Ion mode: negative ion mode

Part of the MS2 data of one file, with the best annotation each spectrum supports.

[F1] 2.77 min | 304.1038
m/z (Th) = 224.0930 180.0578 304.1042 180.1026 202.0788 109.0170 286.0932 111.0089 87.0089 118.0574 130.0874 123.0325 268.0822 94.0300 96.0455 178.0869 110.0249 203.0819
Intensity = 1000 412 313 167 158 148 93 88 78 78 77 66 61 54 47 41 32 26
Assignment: C12H18NO8-; most likely C12H19NO8 as [M-H]-. No structure assigned. Class: Carboxylic acids and derivatives. Confidence 0.99.
Chance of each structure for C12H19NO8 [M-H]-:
CC(C)CC(NC(=O)C(O)(CC(=O)O)CC(=O)O)C(=O)O (in silico), p=7%
CCC(C)C(NC(=O)C(O)(CC(=O)O)CC(=O)O)C(=O)O (in silico), p=5%
CCC(C)C(NC(=O)CC(O)(CC(=O)O)C(=O)O)C(=O)O (in silico), p=4%
not listed, p=84%
Peak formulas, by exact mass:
m/z 87.0089 C3H3O3-
m/z 94.0300 C5H4NO-
m/z 96.0455 C5H6NO-
m/z 109.0170 C5H3NO2-•
m/z 111.0089 C5H3O3-
m/z 130.0874 C6H12NO2-
m/z 178.0869 C10H12NO2-
m/z 180.1026 C10H14NO2-
m/z 224.0930 C11H14NO4- (loss of CH4O4)
m/z 268.0822 C12H14NO6- (loss of 2 H2O)
m/z 286.0932 C12H16NO7- (loss of H2O)
m/z 304.1042 precursor

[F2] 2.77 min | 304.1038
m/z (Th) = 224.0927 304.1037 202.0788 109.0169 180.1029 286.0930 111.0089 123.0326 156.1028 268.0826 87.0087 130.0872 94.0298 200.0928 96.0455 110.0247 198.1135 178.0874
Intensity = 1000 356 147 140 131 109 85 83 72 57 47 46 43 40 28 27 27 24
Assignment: The ion is C12H18NO8-. Class: Carboxylic acids and derivatives. Confidence 1.00.
Peak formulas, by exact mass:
m/z 87.0087 C3H3O3-
m/z 94.0298 C5H4NO-
m/z 109.0169 C5H3NO2-•
m/z 111.0089 C5H3O3-
m/z 130.0872 C6H12NO2-
m/z 156.1028 C8H14NO2-
m/z 180.1029 C10H14NO2-
m/z 200.0928 C9H14NO4-
m/z 224.0927 C11H14NO4- (loss of CH4O4)
m/z 268.0826 C12H14NO6- (loss of 2 H2O)
m/z 286.0930 C12H16NO7- (loss of H2O)
m/z 304.1037 precursor

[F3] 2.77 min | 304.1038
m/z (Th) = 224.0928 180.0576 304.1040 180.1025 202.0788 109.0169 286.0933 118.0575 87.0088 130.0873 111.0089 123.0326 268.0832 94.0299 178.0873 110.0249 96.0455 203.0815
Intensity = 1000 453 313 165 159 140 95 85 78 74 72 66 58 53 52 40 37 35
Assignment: C12H18NO8-; most likely C12H19NO8 as [M-H]-. No structure assigned. Class: Carboxylic acids and derivatives. Confidence 0.98.
Chance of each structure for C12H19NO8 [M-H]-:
CC(C)CC(NC(=O)C(O)(CC(=O)O)CC(=O)O)C(=O)O (in silico), p=7%
CCC(C)C(NC(=O)C(O)(CC(=O)O)CC(=O)O)C(=O)O (in silico), p=5%
CCC(C)C(NC(=O)CC(O)(CC(=O)O)C(=O)O)C(=O)O (in silico), p=4%
not listed, p=84%
Peak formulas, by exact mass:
m/z 87.0088 C3H3O3-
m/z 94.0299 C5H4NO-
m/z 109.0169 C5H3NO2-•
m/z 110.0249 C5H4NO2-
m/z 111.0089 C5H3O3-
m/z 130.0873 C6H12NO2-
m/z 178.0873 C10H12NO2-
m/z 180.1025 C10H14NO2-
m/z 224.0928 C11H14NO4- (loss of CH4O4)
m/z 268.0832 C12H14NO6- (loss of 2 H2O)
m/z 286.0933 C12H16NO7- (loss of H2O)
m/z 304.1040 precursor

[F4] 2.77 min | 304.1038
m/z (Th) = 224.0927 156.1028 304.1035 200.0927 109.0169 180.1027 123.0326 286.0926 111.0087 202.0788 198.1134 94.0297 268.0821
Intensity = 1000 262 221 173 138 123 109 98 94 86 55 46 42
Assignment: The ion is C12H18NO8-. Class: Carboxylic acids and derivatives. Confidence 1.00.
Peak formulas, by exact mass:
m/z 94.0297 C5H4NO-
m/z 109.0169 C5H3NO2-•
m/z 111.0087 C5H3O3-
m/z 123.0326 C6H5NO2-•
m/z 156.1028 C8H14NO2-
m/z 180.1027 C10H14NO2-
m/z 198.1134 C10H16NO3-
m/z 200.0927 C9H14NO4-
m/z 224.0927 C11H14NO4- (loss of CH4O4)
m/z 268.0821 C12H14NO6- (loss of 2 H2O)
m/z 286.0926 C12H16NO7- (loss of H2O)
m/z 304.1035 precursor

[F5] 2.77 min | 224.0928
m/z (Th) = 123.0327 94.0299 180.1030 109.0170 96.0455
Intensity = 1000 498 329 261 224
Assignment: The ion is C11H14NO4-. Confidence 1.00.
Peak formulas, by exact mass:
m/z 94.0299 C5H4NO-
m/z 96.0455 C5H6NO-
m/z 109.0170 C5H3NO2-•
m/z 123.0327 C6H5NO2-•
m/z 180.1030 C10H14NO2- (loss of CO2)

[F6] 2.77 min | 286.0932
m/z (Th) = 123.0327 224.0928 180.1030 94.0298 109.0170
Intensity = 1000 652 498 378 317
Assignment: C12H16NO7-; most likely C12H17NO7 as [M-H]-. No structure assigned. Class: Carboxylic acids and derivatives. Confidence 0.75.
Peak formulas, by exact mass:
m/z 94.0298 C5H4NO-
m/z 109.0170 C5H3NO2-•
m/z 123.0327 C6H5NO2-•
m/z 180.1030 C10H14NO2-
m/z 224.0928 C11H14NO4- (loss of CH2O3)

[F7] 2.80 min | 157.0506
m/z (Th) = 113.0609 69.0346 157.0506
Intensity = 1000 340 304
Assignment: C7H9O4-; most likely C7H10O4 as [M-H]-. No structure assigned. Confidence 0.99.
Chance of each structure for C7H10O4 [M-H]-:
4,5-dimethyl-2-oxooxolane-3-carboxylic acid, CC1OC(=O)C(C(=O)O)C1C, p=10%
2,3-dimethyl-5-oxooxolane-3-carboxylic acid, CC1OC(=O)CC1(C)C(=O)O, p=5%
2,4-dimethyl-5-oxotetrahydrofuran-3-carboxylic acid, CC1OC(=O)C(C)C1C(=O)O, p=5%
3,5-dimethyl-2-oxooxolane-3-carboxylic acid, CC1CC(C)(C(=O)O)C(=O)O1, p=3%
not listed, p=77%
Peak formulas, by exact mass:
m/z 69.0346 C4H5O- (loss of C3H4O3)
m/z 113.0609 C6H9O2- (loss of CO2)
m/z 157.0506 precursor

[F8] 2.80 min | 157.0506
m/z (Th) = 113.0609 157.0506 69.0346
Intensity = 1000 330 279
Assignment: C7H9O4-; most likely C7H10O4 as [M-H]-. No structure assigned. Confidence 0.99.
Chance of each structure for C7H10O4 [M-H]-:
4,5-dimethyl-2-oxooxolane-3-carboxylic acid, CC1OC(=O)C(C(=O)O)C1C, p=10%
2,3-dimethyl-5-oxooxolane-3-carboxylic acid, CC1OC(=O)CC1(C)C(=O)O, p=5%
2,4-dimethyl-5-oxotetrahydrofuran-3-carboxylic acid, CC1OC(=O)C(C)C1C(=O)O, p=5%
3,5-dimethyl-2-oxooxolane-3-carboxylic acid, CC1CC(C)(C(=O)O)C(=O)O1, p=3%
not listed, p=77%
Peak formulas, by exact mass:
m/z 69.0346 C4H5O- (loss of C3H4O3)
m/z 113.0609 C6H9O2- (loss of CO2)
m/z 157.0506 precursor

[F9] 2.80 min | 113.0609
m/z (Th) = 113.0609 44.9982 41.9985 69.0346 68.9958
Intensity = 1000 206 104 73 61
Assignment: C6H9O2-; most likely C6H10O2 as [M-H]-. No structure assigned. Confidence 0.98.
Chance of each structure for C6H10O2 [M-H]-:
2-Hexenoic acid, CCCC=CC(=O)O, p=30%
Cyclopentanecarboxylic acid, O=C(O)C1CCCC1, p=16%
1-methylcyclobutane-1-carboxylic acid, CC1(C(=O)O)CCC1, p=5%
4-Methyl-2-pentenoic acid, CC(C)C=CC(=O)O, p=4%
not listed, p=45%
Peak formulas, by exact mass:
m/z 44.9982 CHO2- (loss of C5H8)
m/z 69.0346 C4H5O- (loss of C2H4O)
m/z 113.0609 precursor

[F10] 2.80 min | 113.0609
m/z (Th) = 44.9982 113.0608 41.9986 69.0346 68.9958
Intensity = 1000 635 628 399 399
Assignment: C6H9O2-; most likely C6H10O2 as [M-H]-. No structure assigned. Confidence 0.98.
Chance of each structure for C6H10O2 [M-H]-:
2-Hexenoic acid, CCCC=CC(=O)O, p=30%
Cyclopentanecarboxylic acid, O=C(O)C1CCCC1, p=16%
1-methylcyclobutane-1-carboxylic acid, CC1(C(=O)O)CCC1, p=5%
4-Methyl-2-pentenoic acid, CC(C)C=CC(=O)O, p=4%
not listed, p=45%
Peak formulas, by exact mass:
m/z 44.9982 CHO2- (loss of C5H8)
m/z 69.0346 C4H5O- (loss of C2H4O)
m/z 113.0608 precursor

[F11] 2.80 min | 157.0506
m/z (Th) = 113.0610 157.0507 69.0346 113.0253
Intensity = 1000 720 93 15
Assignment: C7H9O4-; most likely C7H10O4 as [M-H]-. No structure assigned. Confidence 0.99.
Chance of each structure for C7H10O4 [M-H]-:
4,5-dimethyl-2-oxooxolane-3-carboxylic acid, CC1OC(=O)C(C(=O)O)C1C, p=10%
2,3-dimethyl-5-oxooxolane-3-carboxylic acid, CC1OC(=O)CC1(C)C(=O)O, p=5%
2,4-dimethyl-5-oxotetrahydrofuran-3-carboxylic acid, CC1OC(=O)C(C)C1C(=O)O, p=5%
3,5-dimethyl-2-oxooxolane-3-carboxylic acid, CC1CC(C)(C(=O)O)C(=O)O1, p=3%
not listed, p=77%
Peak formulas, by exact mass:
m/z 69.0346 C4H5O- (loss of C3H4O3)
m/z 113.0610 C6H9O2- (loss of CO2)
m/z 157.0507 precursor

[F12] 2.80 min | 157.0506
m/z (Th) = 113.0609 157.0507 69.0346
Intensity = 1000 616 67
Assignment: C7H9O4-; most likely C7H10O4 as [M-H]-. No structure assigned. Confidence 0.99.
Chance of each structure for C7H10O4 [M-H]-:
4,5-dimethyl-2-oxooxolane-3-carboxylic acid, CC1OC(=O)C(C(=O)O)C1C, p=10%
2,3-dimethyl-5-oxooxolane-3-carboxylic acid, CC1OC(=O)CC1(C)C(=O)O, p=5%
2,4-dimethyl-5-oxotetrahydrofuran-3-carboxylic acid, CC1OC(=O)C(C)C1C(=O)O, p=5%
3,5-dimethyl-2-oxooxolane-3-carboxylic acid, CC1CC(C)(C(=O)O)C(=O)O1, p=3%
not listed, p=77%
Peak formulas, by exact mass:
m/z 69.0346 C4H5O- (loss of C3H4O3)
m/z 113.0609 C6H9O2- (loss of CO2)
m/z 157.0507 precursor

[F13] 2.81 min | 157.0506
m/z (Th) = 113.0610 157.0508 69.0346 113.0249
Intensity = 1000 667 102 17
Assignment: C7H9O4-; most likely C7H10O4 as [M-H]-. No structure assigned. Confidence 0.99.
Chance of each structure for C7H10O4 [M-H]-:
4,5-dimethyl-2-oxooxolane-3-carboxylic acid, CC1OC(=O)C(C(=O)O)C1C, p=10%
2,3-dimethyl-5-oxooxolane-3-carboxylic acid, CC1OC(=O)CC1(C)C(=O)O, p=5%
2,4-dimethyl-5-oxotetrahydrofuran-3-carboxylic acid, CC1OC(=O)C(C)C1C(=O)O, p=5%
3,5-dimethyl-2-oxooxolane-3-carboxylic acid, CC1CC(C)(C(=O)O)C(=O)O1, p=3%
not listed, p=77%
Peak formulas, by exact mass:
m/z 69.0346 C4H5O- (loss of C3H4O3)
m/z 113.0610 C6H9O2- (loss of CO2)
m/z 157.0508 precursor

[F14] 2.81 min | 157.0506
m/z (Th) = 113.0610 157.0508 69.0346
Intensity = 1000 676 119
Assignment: C7H9O4-; most likely C7H10O4 as [M-H]-. No structure assigned. Confidence 0.99.
Chance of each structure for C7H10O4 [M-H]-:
4,5-dimethyl-2-oxooxolane-3-carboxylic acid, CC1OC(=O)C(C(=O)O)C1C, p=10%
2,3-dimethyl-5-oxooxolane-3-carboxylic acid, CC1OC(=O)CC1(C)C(=O)O, p=5%
2,4-dimethyl-5-oxotetrahydrofuran-3-carboxylic acid, CC1OC(=O)C(C)C1C(=O)O, p=5%
3,5-dimethyl-2-oxooxolane-3-carboxylic acid, CC1CC(C)(C(=O)O)C(=O)O1, p=3%
not listed, p=77%
Peak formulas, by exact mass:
m/z 69.0346 C4H5O- (loss of C3H4O3)
m/z 113.0610 C6H9O2- (loss of CO2)
m/z 157.0508 precursor

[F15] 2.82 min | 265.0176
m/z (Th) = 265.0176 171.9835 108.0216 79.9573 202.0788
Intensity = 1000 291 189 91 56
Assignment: C12H9O5S-; most likely C12H10O5S as [M-H]-. No structure assigned. Class: Benzene and substituted derivatives. Confidence 1.00.
Chance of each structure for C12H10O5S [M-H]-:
4-(4-hydroxyphenoxy)benzenesulfonic acid, O=S(=O)(O)c1ccc(Oc2ccc(O)cc2)cc1, p=48%
4-(2-hydroxyphenoxy)benzenesulfonic acid, O=S(=O)(O)c1ccc(Oc2ccccc2O)cc1, p=4%
not listed, p=48%
Peak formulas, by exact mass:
m/z 108.0216 C6H4O2-•
m/z 171.9835 C6H4O4S-•
m/z 265.0176 precursor

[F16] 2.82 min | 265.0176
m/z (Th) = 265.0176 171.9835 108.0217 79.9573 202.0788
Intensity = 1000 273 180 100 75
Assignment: C12H9O5S-; most likely C12H10O5S as [M-H]-. No structure assigned. Class: Benzene and substituted derivatives. Confidence 1.00.
Chance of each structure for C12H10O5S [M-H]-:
4-(4-hydroxyphenoxy)benzenesulfonic acid, O=S(=O)(O)c1ccc(Oc2ccc(O)cc2)cc1, p=48%
4-(2-hydroxyphenoxy)benzenesulfonic acid, O=S(=O)(O)c1ccc(Oc2ccccc2O)cc1, p=4%
not listed, p=48%
Peak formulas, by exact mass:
m/z 108.0217 C6H4O2-•
m/z 171.9835 C6H4O4S-•
m/z 265.0176 precursor

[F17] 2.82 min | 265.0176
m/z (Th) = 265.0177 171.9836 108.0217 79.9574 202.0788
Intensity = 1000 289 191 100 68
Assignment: C12H9O5S-; most likely C12H10O5S as [M-H]-. No structure assigned. Class: Benzene and substituted derivatives. Confidence 1.00.
Chance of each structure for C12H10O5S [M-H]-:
4-(4-hydroxyphenoxy)benzenesulfonic acid, O=S(=O)(O)c1ccc(Oc2ccc(O)cc2)cc1, p=48%
4-(2-hydroxyphenoxy)benzenesulfonic acid, O=S(=O)(O)c1ccc(Oc2ccccc2O)cc1, p=4%
not listed, p=48%
Peak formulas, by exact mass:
m/z 108.0217 C6H4O2-•
m/z 171.9836 C6H4O4S-•
m/z 265.0177 precursor

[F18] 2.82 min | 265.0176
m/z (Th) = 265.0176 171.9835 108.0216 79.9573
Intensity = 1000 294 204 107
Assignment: C12H9O5S-; most likely C12H10O5S as [M-H]-. No structure assigned. Class: Benzene and substituted derivatives. Confidence 1.00.
Chance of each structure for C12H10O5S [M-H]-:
4-(4-hydroxyphenoxy)benzenesulfonic acid, O=S(=O)(O)c1ccc(Oc2ccc(O)cc2)cc1, p=48%
4-(2-hydroxyphenoxy)benzenesulfonic acid, O=S(=O)(O)c1ccc(Oc2ccccc2O)cc1, p=4%
not listed, p=48%
Peak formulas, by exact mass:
m/z 108.0216 C6H4O2-•
m/z 171.9835 C6H4O4S-•
m/z 265.0176 precursor

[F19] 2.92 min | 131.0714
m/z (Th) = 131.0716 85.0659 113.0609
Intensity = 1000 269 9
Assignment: The ion is C6H11O3-. Class: Fatty Acyls. Confidence 1.00.
Peak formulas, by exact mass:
m/z 85.0659 C5H9O- (loss of CH2O2)
m/z 131.0716 precursor

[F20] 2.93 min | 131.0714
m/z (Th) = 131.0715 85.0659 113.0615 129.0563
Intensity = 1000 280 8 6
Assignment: The ion is C6H11O3-. Class: Fatty Acyls. Confidence 1.00.
Peak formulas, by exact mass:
m/z 85.0659 C5H9O- (loss of CH2O2)
m/z 131.0715 precursor

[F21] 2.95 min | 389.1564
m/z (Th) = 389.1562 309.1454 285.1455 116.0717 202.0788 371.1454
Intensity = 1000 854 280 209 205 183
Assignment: Tentative composition C16H25N2O9-. Class: Carboxylic acids and derivatives. Confidence 0.56.
Peak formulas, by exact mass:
m/z 116.0717 C5H10NO2-
m/z 285.1455 C13H21N2O5-
m/z 309.1454 C15H21N2O5- (loss of CH4O4)
m/z 371.1454 C16H23N2O8- (loss of H2O)
m/z 389.1562 precursor

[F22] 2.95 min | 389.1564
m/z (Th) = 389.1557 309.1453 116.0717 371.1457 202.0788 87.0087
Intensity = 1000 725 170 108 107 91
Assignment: C16H25N2O9-; most likely C16H26N2O9 as [M-H]-. No structure assigned. Class: Carboxylic acids and derivatives. Confidence 0.89.
Peak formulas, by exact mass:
m/z 87.0087 C3H3O3-
m/z 116.0717 C5H10NO2-
m/z 309.1453 C15H21N2O5- (loss of CH4O4)
m/z 371.1457 C16H23N2O8- (loss of H2O)
m/z 389.1557 precursor

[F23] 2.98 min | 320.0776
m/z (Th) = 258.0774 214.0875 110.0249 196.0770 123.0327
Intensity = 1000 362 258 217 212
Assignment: The ion is C15H14NO7-. Confidence 0.97.
Peak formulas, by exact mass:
m/z 110.0249 C5H4NO2-
m/z 123.0327 C6H5NO2-•
m/z 196.0770 C13H10NO-
m/z 214.0875 C13H12NO2-
m/z 258.0774 C14H12NO4- (loss of CH2O3)

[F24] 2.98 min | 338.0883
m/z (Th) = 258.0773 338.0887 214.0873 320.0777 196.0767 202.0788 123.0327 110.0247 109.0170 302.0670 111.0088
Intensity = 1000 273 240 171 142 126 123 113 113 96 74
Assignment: C15H16NO8-; most likely C15H17NO8 as [M-H]-. No structure assigned. Class: Carboxylic acids and derivatives. Confidence 1.00.
Chance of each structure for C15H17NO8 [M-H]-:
O=C(O)CC(O)(CC(=O)NC(Cc1ccccc1)C(=O)O)C(=O)O, p=30%
O=C(O)CC(O)(CC(=O)O)C(=O)NC(Cc1ccccc1)C(=O)O, p=30%
not listed, p=40%
Peak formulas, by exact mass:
m/z 109.0170 C5H3NO2-•
m/z 110.0247 C5H4NO2-
m/z 111.0088 C5H3O3-
m/z 123.0327 C6H5NO2-•
m/z 196.0767 C13H10NO-
m/z 214.0873 C13H12NO2-
m/z 258.0773 C14H12NO4- (loss of CH4O4)
m/z 302.0670 C15H12NO6- (loss of 2 H2O)
m/z 320.0777 C15H14NO7- (loss of H2O)
m/z 338.0887 precursor

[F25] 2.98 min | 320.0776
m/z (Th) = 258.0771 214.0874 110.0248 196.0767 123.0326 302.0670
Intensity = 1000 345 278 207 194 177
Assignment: The ion is C15H14NO7-. Confidence 0.97.
Peak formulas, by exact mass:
m/z 110.0248 C5H4NO2-
m/z 123.0326 C6H5NO2-•
m/z 196.0767 C13H10NO-
m/z 214.0874 C13H12NO2-
m/z 258.0771 C14H12NO4- (loss of CH2O3)
m/z 302.0670 C15H12NO6- (loss of H2O)

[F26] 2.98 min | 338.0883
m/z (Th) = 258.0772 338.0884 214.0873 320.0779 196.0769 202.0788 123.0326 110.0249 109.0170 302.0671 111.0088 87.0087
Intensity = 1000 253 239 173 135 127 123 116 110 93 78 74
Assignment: C15H16NO8-; most likely C15H17NO8 as [M-H]-. No structure assigned. Class: Carboxylic acids and derivatives. Confidence 1.00.
Chance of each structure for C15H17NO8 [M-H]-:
O=C(O)CC(O)(CC(=O)NC(Cc1ccccc1)C(=O)O)C(=O)O, p=30%
O=C(O)CC(O)(CC(=O)O)C(=O)NC(Cc1ccccc1)C(=O)O, p=30%
not listed, p=40%
Peak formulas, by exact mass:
m/z 87.0087 C3H3O3-
m/z 109.0170 C5H3NO2-•
m/z 110.0249 C5H4NO2-
m/z 111.0088 C5H3O3-
m/z 123.0326 C6H5NO2-•
m/z 196.0769 C13H10NO-
m/z 214.0873 C13H12NO2-
m/z 258.0772 C14H12NO4- (loss of CH4O4)
m/z 302.0671 C15H12NO6- (loss of 2 H2O)
m/z 320.0779 C15H14NO7- (loss of H2O)
m/z 338.0884 precursor

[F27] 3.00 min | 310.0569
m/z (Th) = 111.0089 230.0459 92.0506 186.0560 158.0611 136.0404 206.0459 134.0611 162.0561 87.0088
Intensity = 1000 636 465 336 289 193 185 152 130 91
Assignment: C13H12NO8-; most likely C13H13NO8 as [M-H]-. No structure assigned. Confidence 0.99.
Chance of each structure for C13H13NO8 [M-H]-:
O=C(O)CC(O)(CC(=O)Nc1ccccc1C(=O)O)C(=O)O (in silico), p=20%
not listed, p=80%
Peak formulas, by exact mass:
m/z 87.0088 C3H3O3-
m/z 92.0506 C6H6N-
m/z 111.0089 C5H3O3-
m/z 134.0611 C8H8NO-
m/z 136.0404 C7H6NO2-
m/z 158.0611 C10H8NO-
m/z 162.0561 C9H8NO2-
m/z 186.0560 C11H8NO2-
m/z 206.0459 C10H8NO4-
m/z 230.0459 C12H8NO4- (loss of CH4O4)

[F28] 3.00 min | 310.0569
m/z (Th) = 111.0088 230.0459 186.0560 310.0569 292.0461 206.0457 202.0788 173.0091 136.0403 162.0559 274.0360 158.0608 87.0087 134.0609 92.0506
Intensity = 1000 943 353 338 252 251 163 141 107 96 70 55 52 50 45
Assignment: C13H12NO8-; most likely C13H13NO8 as [M-H]-. No structure assigned. Confidence 1.00.
Chance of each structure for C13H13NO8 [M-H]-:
O=C(O)CC(O)(CC(=O)Nc1ccccc1C(=O)O)C(=O)O (in silico), p=20%
not listed, p=80%
Peak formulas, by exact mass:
m/z 87.0087 C3H3O3-
m/z 92.0506 C6H6N-
m/z 111.0088 C5H3O3-
m/z 134.0609 C8H8NO-
m/z 136.0403 C7H6NO2-
m/z 158.0608 C10H8NO-
m/z 162.0559 C9H8NO2-
m/z 173.0091 C6H5O6-
m/z 186.0560 C11H8NO2-
m/z 206.0457 C10H8NO4-
m/z 230.0459 C12H8NO4- (loss of CH4O4)
m/z 274.0360 C13H8NO6- (loss of 2 H2O)
m/z 292.0461 C13H10NO7- (loss of H2O)
m/z 310.0569 precursor

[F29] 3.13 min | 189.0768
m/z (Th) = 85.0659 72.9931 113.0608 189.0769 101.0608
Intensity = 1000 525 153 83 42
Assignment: C8H13O5-; most likely C8H14O5 as [M-H]-. No structure assigned. Class: Hydroxy acids and derivatives. Confidence 0.97.
Peak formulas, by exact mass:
m/z 72.9931 C2HO3-
m/z 85.0659 C5H9O-
m/z 101.0608 C5H9O2- (loss of C3H4O3)
m/z 113.0608 C6H9O2- (loss of C2H4O3)
m/z 189.0769 precursor
